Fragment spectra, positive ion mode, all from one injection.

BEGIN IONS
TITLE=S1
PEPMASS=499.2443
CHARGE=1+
499.2447 56 C27H35N2O7+ precursor
481.2330 4
463.2240 4 C27H31N2O5+ (2 H2O lost)
337.1909 31 C21H25N2O2+
320.1643 100 C21H22NO2+
308.1653 6 C20H22NO2+
177.0916 3
END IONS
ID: C27H35N2O7+; most likely C27H34N2O7 as [M+H]+. No structure assigned. It comes off at 2.0 min.

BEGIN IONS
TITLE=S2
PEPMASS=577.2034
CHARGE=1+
577.2017 65 C27H33N2O12+ precursor
559.1899 29 C27H31N2O11+ (H2O lost)
415.1502 27 C21H23N2O7+
397.1386 60 C21H21N2O6+
379.1293 35 C21H19N2O5+
353.1497 17 C20H21N2O4+
351.1339 15 C20H19N2O4+
335.1382 23 C20H19N2O3+
327.0970 36 C17H15N2O5+
309.0862 31 C17H13N2O4+
283.1067 19 C16H15N2O3+
265.0965 24 C16H13N2O2+
247.1071 34 C13H15N2O3+
203.0810 24 C11H11N2O2+
159.0916 43 C10H11N2+
151.0389 100 C8H7O3+
125.0235 32 C6H5O3+
85.0290 19 C4H5O2+
END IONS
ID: C27H33N2O12+; most likely C27H32N2O12 as [M+H]+. No structure assigned. Likely class: Prenol lipids. It comes off at 3.2 min.

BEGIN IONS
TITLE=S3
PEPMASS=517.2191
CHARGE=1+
517.2162 30 C26H33N2O9+ precursor
355.1649 100 C20H23N2O4+
337.1412 7 C16H21N2O6+
336.6599 3
249.1237 6 C13H17N2O3+
208.0976 8 C11H14NO3+
178.0502 4 C9H8NO3+
160.0757 19 C10H10NO+
END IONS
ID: C26H33N2O9+; most likely C26H32N2O9 as [M+H]+. No structure assigned. It comes off at 2.0 min.
Candidates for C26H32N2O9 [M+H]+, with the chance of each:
CC1OC=C(C(=O)OC2OC(CO)C(O)C(O)C2O)C2CC3N(CCC34C(=O)Nc3ccccc34)CC12 (8%)
CC1OC=C(C(=O)O)C2CC3c4[nH]c5cccc(OC6OC(CO)C(O)C(O)C6O)c5c4CCN3CC12 (in silico) (6%)
something else (86%)

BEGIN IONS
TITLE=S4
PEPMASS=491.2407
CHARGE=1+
491.2397 95 C25H35N2O8+ precursor
473.2301 3
329.1858 100 C19H25N2O3+
311.1757 15 C19H23N2O2+
160.0760 6 C10H10NO+
END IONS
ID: C25H35N2O8+; most likely C25H34N2O8 as [M+H]+. No structure assigned. It comes off at 1.9 min.

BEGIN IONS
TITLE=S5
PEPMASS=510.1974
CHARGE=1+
510.1966 96 C24H32NO11+ precursor
418.5155 3
380.4286 3
348.1436 100 C18H22NO6+
336.6736 7
330.1334 61 C18H20NO5+
312.1228 7 C18H18NO4+
304.1541 33 C17H22NO4+
286.1445 11 C17H20NO3+
278.1032 17 C14H16NO5+
260.0922 31 C14H14NO4+
258.0770 4
243.0645 4
164.0703 22 C9H10NO2+
161.0597 3
151.0388 3
137.0595 6 C8H9O2+
85.0290 4
END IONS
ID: C24H32NO11+; most likely C24H31NO11 as [M+H]+. No structure assigned. It comes off at 2.5 min.
Candidates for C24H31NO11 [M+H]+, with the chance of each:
C=CC1C(OC2OC(CO)C(O)C(O)C2O)OC=C(C(=O)O)C1CC1NCCc2cc(O)c(O)cc21 (in silico) (21%)
C=CC1C(OC2OC(CO)C(O)C(O)C2O)OC=C(C(=O)O)C1C=CC1=CC(C(=O)O)=CN(CC)C1 (4%)
something else (75%)

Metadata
Organism or sample type: Catharanthus
Mass spectrometer: Orbitrap Fusion
Setting: botanical garden, adult live plants
Material: leaf
Project: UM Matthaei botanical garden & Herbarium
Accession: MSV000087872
